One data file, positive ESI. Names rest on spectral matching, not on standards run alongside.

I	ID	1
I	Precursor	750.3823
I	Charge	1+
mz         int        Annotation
86.0960    3
101.0708   4
115.0863   10         C5H11N2O+
136.0757   13         C8H10NO+
143.8558   3
169.1336   18         C9H17N2O+
197.1286   21         C10H17N2O2+
198.1240   14         C9H16N3O2+
226.1193   67         C10H16N3O3+
230.1145   4          C10H12N7+
233.1294   12
244.1300   7
260.2751   4
261.1236   10         C14H17N2O3+
267.7607   4
276.1350   11         C14H18N3O3+
277.1195   13         C15H13N6+
294.1461   8          C15H16N7+
317.8962   4
341.1819   4          C15H25N4O5+
360.1930   6
374.1735   14
391.1992   100
391.2518   6
403.4900   4
554.2652   17         C33H36N3O5+
651.3271   5
750.3835   44         precursor
Annotation: Likely formula C38H51N7O9 ([M+H]+, ion C38H52N7O9+). Likely class: Carboxylic acids and derivatives. Elutes at 273 s.

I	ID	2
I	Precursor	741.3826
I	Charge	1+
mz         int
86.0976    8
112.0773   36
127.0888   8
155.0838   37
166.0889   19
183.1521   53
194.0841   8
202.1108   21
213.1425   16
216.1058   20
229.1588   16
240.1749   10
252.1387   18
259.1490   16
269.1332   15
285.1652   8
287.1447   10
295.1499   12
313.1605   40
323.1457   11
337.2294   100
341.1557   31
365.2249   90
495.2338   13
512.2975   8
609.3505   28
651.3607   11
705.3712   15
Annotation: No confident match or formula. Elutes at 274 s.

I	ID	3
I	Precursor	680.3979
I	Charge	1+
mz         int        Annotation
84.0441    23         C4H6NO+
86.0961    14         C5H12N+
101.0706   29         C4H9N2O+
110.0709   12         C5H8N3+
115.0863   17         C5H11N2O+
120.0805   14         C8H10N+
169.1333   15         C9H17N2O+
183.1489   9          C10H19N2O+
197.1281   16         C10H17N2O2+
198.1237   14         C9H16N3O2+
205.1183   10         C8H17N2O4+
226.1189   100        C10H16N3O3+
235.1192   10         C11H15N4O2+
266.1252   8          C11H16N5O3+
307.1775   8
323.1714   8          C15H23N4O4+
325.1876   22         C15H25N4O4+
339.2029   50         C16H27N4O4+
363.1784   9
371.1944   10
427.2560   9          C20H35N4O6+
438.2730   16
468.2459   48         C21H34N5O7+
539.3197   9
567.3152   36
581.3312   14
652.4026   9          C31H54N7O8+ (loss of CO)
680.3983   11         precursor
Annotation: Likely formula C32H53N7O9 ([M+H]+, ion C32H54N7O9+). Likely class: Carboxylic acids and derivatives. Elutes at 277 s.

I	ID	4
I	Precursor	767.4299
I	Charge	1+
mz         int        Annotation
86.0963    6          C5H12N+
115.0875   5          C5H11N2O+
132.0809   7          C9H10N+
167.0825   9
183.1496   51         C10H19N2O+
184.1087   11         C8H14N3O2+
201.1404   8
211.1446   34         C11H19N2O2+
212.1033   78         C9H14N3O3+
226.1187   10         C10H16N3O3+
229.1566   6
244.1305   6          C11H14N7+
245.1134   6
257.1299   6
308.1649   6          C20H22NO2+
309.1569   12
325.1892   7          C16H21N8+
328.2244   84         C17H26N7+
394.2443   6
405.2159   9
412.7813   6
422.2431   28         C25H32N3O3+
442.2719   7
484.3200   6
539.3204   100
539.3995   8
720.2327   6
726.1613   6
Annotation: Likely formula C35H58N8O11 ([M+H]+, ion C35H59N8O11+). Elutes at 277 s.

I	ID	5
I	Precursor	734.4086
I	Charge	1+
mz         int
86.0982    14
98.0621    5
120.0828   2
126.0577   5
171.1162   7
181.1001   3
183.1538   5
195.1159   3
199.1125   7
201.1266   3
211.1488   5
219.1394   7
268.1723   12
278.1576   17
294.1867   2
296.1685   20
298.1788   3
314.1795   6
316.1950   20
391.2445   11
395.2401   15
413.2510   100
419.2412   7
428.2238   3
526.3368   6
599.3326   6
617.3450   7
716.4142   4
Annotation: Unassigned. Elutes at 277 s.

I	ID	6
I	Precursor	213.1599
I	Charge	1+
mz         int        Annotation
53.0386    5          C4H5+
55.0178    15         C3H3O+
55.0542    39         C4H7+
57.0699    9          C4H9+
67.0542    26         C5H7+
69.0698    41         C5H9+
70.0651    11         C4H8N+
71.0491    5          C4H7O+
72.0807    100        C4H10N+
79.0542    16         C6H7+
81.0699    27         C6H9+
83.0491    7          C5H7O+
84.0808    5          C5H10N+
86.0964    81         C5H12N+
91.0541    6          C7H7+
93.0698    17         C7H9+
95.0855    20         C7H11+
97.0284    7          C5H5O2+
97.0648    41         C6H9O+
99.0442    6          C5H7O2+
100.0757   5          C5H10NO+
105.0698   6          C8H9+
107.0856   9          C8H11+
109.1013   5          C8H13+
140.1436   38         C9H18N+ (loss of C2H3NO2)
143.0341   13
185.1656   7          C10H21N2O+ (loss of CO)
195.1386   4
Annotation: Likely formula C11H20N2O2 ([M+H]+, ion C11H21N2O2+). Elutes at 279 s.

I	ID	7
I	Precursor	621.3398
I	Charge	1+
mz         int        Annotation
84.0807    28         C5H10N+
105.0697   3
116.0705   4
132.0807   57         C9H10N+
139.0869   3
167.0815   15         C8H11N2O2+
183.1491   11         C10H19N2O+
201.1386   100        C13H17N2+
217.1338   14         C13H17N2O+
218.1370   8
229.1337   39         C14H17N2O+
236.1399   4          C12H18N3O2+
245.1285   7          C14H17N2O2+
246.1314   5
255.1129   3
257.1285   99         C15H17N2O2+
264.1359   5
314.1503   5          C17H20N3O3+
349.2235   21         C18H29N4O3+
354.1815   3
360.1903   3
361.1942   5
377.2187   6          C19H29N4O4+
411.2035   36         C22H27N4O4+
496.2919   3
508.2544   3
593.3442   10         C32H45N6O5+ (loss of CO)
621.3383   6          precursor
Annotation: Likely formula C33H44N6O6 ([M+H]+, ion C33H45N6O6+). Likely class: Carboxylic acids and derivatives. Elutes at 281 s.

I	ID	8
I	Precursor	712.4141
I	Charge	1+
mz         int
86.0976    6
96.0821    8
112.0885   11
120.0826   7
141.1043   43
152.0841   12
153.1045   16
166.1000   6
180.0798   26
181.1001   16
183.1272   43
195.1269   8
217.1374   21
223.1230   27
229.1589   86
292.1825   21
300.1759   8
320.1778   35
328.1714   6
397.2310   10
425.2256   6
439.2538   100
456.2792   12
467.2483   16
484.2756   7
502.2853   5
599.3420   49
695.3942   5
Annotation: No annotation. Elutes at 282 s.

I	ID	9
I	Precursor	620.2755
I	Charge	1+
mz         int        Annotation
116.0704   25         C5H10NO2+
120.0807   6          C8H10N+
167.0815   8          C8H11N2O2+
185.0920   13         C8H13N2O3+
217.1334   100        C13H17N2O+
233.0954   17
243.0799   4
245.1283   66         C14H17N2O2+
261.0900   13
263.1389   14         C14H19N2O3+
340.1320   9
358.1432   4          C15H24N3O5S+
360.1909   42
459.2047   4
477.2144   3
487.1995   2
505.2094   4
Annotation: Likely formula C29H41N5O8S ([M+H]+, ion C29H42N5O8S+). Elutes at 283 s.
Chance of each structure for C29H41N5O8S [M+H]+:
CSCCC(NC(=O)C(N)CCC(=O)O)C(=O)N1CCCC1C(=O)NC(Cc1ccccc1)C(=O)N1CCCC1C(=O)O (in silico), p=23%
none of these, p=77%

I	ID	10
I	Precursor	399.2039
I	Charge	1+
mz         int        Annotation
70.0651    100        C4H8N+
120.0807   10         C8H10N+
127.0865   5          C6H11N2O+
155.0815   10         C7H11N2O2+
217.1335   52         C13H17N2O+
245.1284   15         C14H17N2O2+
302.1502   2
Annotation: Likely formula C21H26N4O4 ([M+H]+, ion C21H27N4O4+). Elutes at 285 s.

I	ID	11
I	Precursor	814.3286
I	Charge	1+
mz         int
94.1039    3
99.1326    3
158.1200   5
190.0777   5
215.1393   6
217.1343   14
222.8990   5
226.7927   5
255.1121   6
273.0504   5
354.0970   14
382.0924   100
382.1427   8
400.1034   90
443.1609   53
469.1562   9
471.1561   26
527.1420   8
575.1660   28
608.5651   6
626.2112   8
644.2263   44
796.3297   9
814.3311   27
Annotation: Unassigned. Elutes at 290 s.

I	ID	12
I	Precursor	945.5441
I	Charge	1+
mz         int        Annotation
120.0813   8          C8H10N+
122.9252   6
217.1350   27
218.1382   10
229.1567   100        C14H19N3+•
230.1597   40
245.1302   8
376.2259   13         C25H30NO2+
473.2801   94
474.2839   94
509.2213   7
556.2309   7
614.7748   8
875.5315   9
Annotation: Ion formula C50H73N8O10+; adduct and structure open. Likely class: Polypeptides. Elutes at 291 s.
Chance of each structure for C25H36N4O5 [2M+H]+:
CCC(C)C(NC(=O)C1CCCN1C(=O)C(Cc1ccccc1)NC(=O)C1CCCN1)C(=O)O (in silico), p=10%
CC(C)CC(NC(=O)C1CCCN1C(=O)C(Cc1ccccc1)NC(=O)C1CCCN1)C(=O)O (in silico), p=8%
none of these, p=82%

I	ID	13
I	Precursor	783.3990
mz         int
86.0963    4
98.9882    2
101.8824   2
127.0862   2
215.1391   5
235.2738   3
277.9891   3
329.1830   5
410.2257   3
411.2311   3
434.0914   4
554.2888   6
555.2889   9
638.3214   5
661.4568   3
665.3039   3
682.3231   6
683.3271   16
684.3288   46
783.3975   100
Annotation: Not annotated. Elutes at 291 s.

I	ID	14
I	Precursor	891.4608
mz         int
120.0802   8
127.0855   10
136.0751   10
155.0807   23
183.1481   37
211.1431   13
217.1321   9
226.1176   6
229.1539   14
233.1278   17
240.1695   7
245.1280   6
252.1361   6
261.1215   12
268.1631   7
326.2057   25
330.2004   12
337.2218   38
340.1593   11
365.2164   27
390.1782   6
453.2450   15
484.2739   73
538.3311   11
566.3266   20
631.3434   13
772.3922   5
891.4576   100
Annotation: Unassigned. Elutes at 295 s.

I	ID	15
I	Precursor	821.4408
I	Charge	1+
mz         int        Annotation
127.0865   15         C6H11N2O+
155.0815   9          C7H11N2O2+
169.1336   98         C9H17N2O+
197.1286   13         C10H17N2O2+
215.1392   100        C10H19N2O3+
241.0822   3
253.1553   2
254.1501   3
255.0976   3
272.1611   31
292.1301   4
310.1410   2
310.2131   7          C16H28N3O3+
338.1348   41
339.2390   3
367.2341   10
385.2454   26
391.1982   4
409.2091   44
419.1934   4
437.2035   85
522.2910   6
532.2770   3
550.2869   39
581.3660   22
607.3087   27
Annotation: Likely formula C38H60N8O12 ([M+H]+, ion C38H61N8O12+). Elutes at 298 s.
Chance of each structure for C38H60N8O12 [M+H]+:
CC(C)CC(NC(=O)C(NC(=O)C1CCCN1C(=O)C(CCC(=O)O)NC(=O)C1CCC(=O)N1)C(C)C)C(=O)NCC(=O)N1CCCC1C(=O)NC(C(=O)O)C(C)C (in silico), p=20%
none of these, p=80%

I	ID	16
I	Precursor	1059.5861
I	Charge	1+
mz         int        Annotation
120.0807   4
127.0865   12         C6H11N2O+
155.0813   8          C7H11N2O2+
217.1336   2
229.1547   100        C11H21N2O3+
284.1392   3
302.1506   8          C16H20N3O3+
376.2233   8
399.2036   3
530.2964   42
Annotation: Ion formula C54H79N10O12+; adduct and structure open. Likely class: Polypeptides. Elutes at 301 s.
Chance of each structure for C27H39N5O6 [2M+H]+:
CCC(C)C(NC(=O)C1CCCN1C(=O)C(Cc1ccccc1)NC(=O)C1CCCN1C(=O)CN)C(=O)O, p=30%
CC(C)CC(NC(=O)C1CCCN1C(=O)C(Cc1ccccc1)NC(=O)C1CCCN1C(=O)CN)C(=O)O, p=21%
none of these, p=49%

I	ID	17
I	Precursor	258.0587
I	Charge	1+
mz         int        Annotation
104.0491   2
113.0051   4
117.0570   67         C8H7N+•
118.0648   12         C8H8N+
125.0053   3
132.0441   24         C8H6NO+
133.0520   6
134.0597   4          C8H8NO+
141.0002   100        C6H5O2S+
148.0217   3
180.0810   2
208.0756   7          C14H10NO+ (loss of H2OS)
209.0837   6
210.0911   3
240.0479   3
241.0558   68         C14H11NOS+•
258.0586   16         precursor
Annotation: Likely formula C14H11NO2S ([M+H]+, ion C14H12NO2S+). Likely class: Indoles and derivatives. Elutes at 302 s.
Chance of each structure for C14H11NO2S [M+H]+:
O=S(c1ccc(O)cc1)c1c[nH]c2ccccc12 (in silico), p=21%
none of these, p=79%

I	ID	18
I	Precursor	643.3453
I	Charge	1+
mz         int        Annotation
84.0443    8          C4H6NO+
86.0962    29         C5H12N+
98.0599    11         C5H8NO+
102.0548   8          C4H8NO2+
118.0862   8          C5H12NO2+
132.0812   9          C9H10N+
159.0920   46         C10H11N2+
169.1343   8          C9H17N2O+
183.1494   61         C10H19N2O+
197.1285   9          C10H17N2O2+
199.1081   46         C9H15N2O3+
211.1447   54         C11H19N2O2+
227.1033   100
229.1551   16         C11H21N2O3+
270.1251   16         C17H18O3+•
287.1404   86         C19H17N3+•
288.1349   11         C15H18N3O3+
298.1208   20
304.1668   56
316.1301   13
322.1765   11         C16H24N3O4+
340.1877   71
413.1848   34         C23H27NO6+•
415.1996   11         C23H29NO6+•
498.2740   26         C31H36N3O3+
526.2667   18         C27H36N5O6+
530.2636   31         C31H36N3O5+
643.3489   42         precursor
Annotation: Ion formula C32H47N6O8+; adduct and structure open. Likely class: Polypeptides. Elutes at 303 s.

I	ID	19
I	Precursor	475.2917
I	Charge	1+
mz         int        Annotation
70.0648    100        C4H8N+
72.0805    14         C4H10N+
86.0961    27         C5H12N+
98.0598    4
116.0703   4
120.0806   8          C8H10N+
166.0866   3
169.1335   35         C9H17N2O+
183.1493   55         C10H19N2O+
197.1285   24         C10H17N2O2+
211.1442   29         C11H19N2O2+
217.1339   2
219.1498   5          C13H19N2O+
229.1551   7          C11H21N2O3+
279.1710   11         C15H23N2O3+
310.2134   8
376.2244   20
475.2912   7          precursor
Annotation: Likely formula C25H38N4O5 ([M+H]+, ion C25H39N4O5+). Likely class: Polypeptides. Elutes at 303 s.
Chance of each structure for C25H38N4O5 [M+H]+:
CC(C)CC(NC(=O)C1CCCN1C(=O)C(N)C(C)C)C(=O)NC(Cc1ccccc1)C(=O)O (in silico), p=9%
CCC(C)C(NC(=O)C1CCCN1C(=O)C(N)C(C)C)C(=O)NC(Cc1ccccc1)C(=O)O (in silico), p=4%
none of these, p=87%

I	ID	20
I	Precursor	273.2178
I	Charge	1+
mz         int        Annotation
57.0698    23         C4H9+ (*CCCC)
67.0542    4          C5H7+
84.0806    100        C5H10N+
86.0963    3
129.1022   42         C6H13N2O+
130.0863   32         C6H12NO2+ (*C(CCCCN)C(=O)O)
140.9170   2
147.1130   11         C6H15N2O2+ (*NC(CCCCN)C(=O)O)
174.9955   2
273.2189   3          precursor
Annotation: Neutral formula C14H28N2O3 ([M+H]+); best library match Lys-C8:0, SMILES CCCCCCCC(=O)NC(CCCCN)C(=O)O. Elutes at 304 s.

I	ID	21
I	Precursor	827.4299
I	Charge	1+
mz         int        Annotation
98.0596    8          C5H8NO+
101.0706   3          C4H9N2O+
120.0804   33         C8H10N+
126.0547   8          C6H8NO2+
148.0604   4          C5H10NO4+
167.1171   7          C9H15N2O+
195.1124   9          C10H15N2O2+
208.1082   4          C10H14N3O2+
209.0916   7          C10H13N2O3+
217.1335   32         C13H17N2O+
233.1648   8          C14H21N2O+
244.1269   3
245.1284   27         C14H17N2O2+
261.1580   4
342.1810   41         C19H24N3O3+
355.1608   10
358.2124   16         C20H28N3O3+
375.2394   7          C20H31N4O3+
425.2188   3
427.2707   26         C24H35N4O3+
455.2649   41
472.2914   18
486.2706   12
538.3002   3
555.3247   10
566.2985   4
583.3240   53
827.4293   100        precursor
Annotation: Likely formula C40H58N8O11 ([M+H]+, ion C40H59N8O11+). Elutes at 309 s.

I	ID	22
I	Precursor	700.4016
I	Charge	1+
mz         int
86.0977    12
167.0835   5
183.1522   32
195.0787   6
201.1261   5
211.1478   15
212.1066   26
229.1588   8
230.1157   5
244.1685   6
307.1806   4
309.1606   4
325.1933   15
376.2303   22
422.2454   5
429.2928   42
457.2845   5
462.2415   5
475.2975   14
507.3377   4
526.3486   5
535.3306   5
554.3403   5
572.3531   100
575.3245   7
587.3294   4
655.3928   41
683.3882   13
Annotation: Not annotated. Elutes at 310 s.

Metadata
Source: Escherichia coli
Acquired on: Orbitrap ID-X
Study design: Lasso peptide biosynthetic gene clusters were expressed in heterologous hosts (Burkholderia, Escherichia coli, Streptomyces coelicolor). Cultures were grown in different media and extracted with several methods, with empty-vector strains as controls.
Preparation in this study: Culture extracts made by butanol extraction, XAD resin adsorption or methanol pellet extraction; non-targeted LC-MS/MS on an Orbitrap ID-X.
Method: Orbitrap ID-X LC-MS/MS
Medium: LB
Extract: methanol pellet extraction
Project: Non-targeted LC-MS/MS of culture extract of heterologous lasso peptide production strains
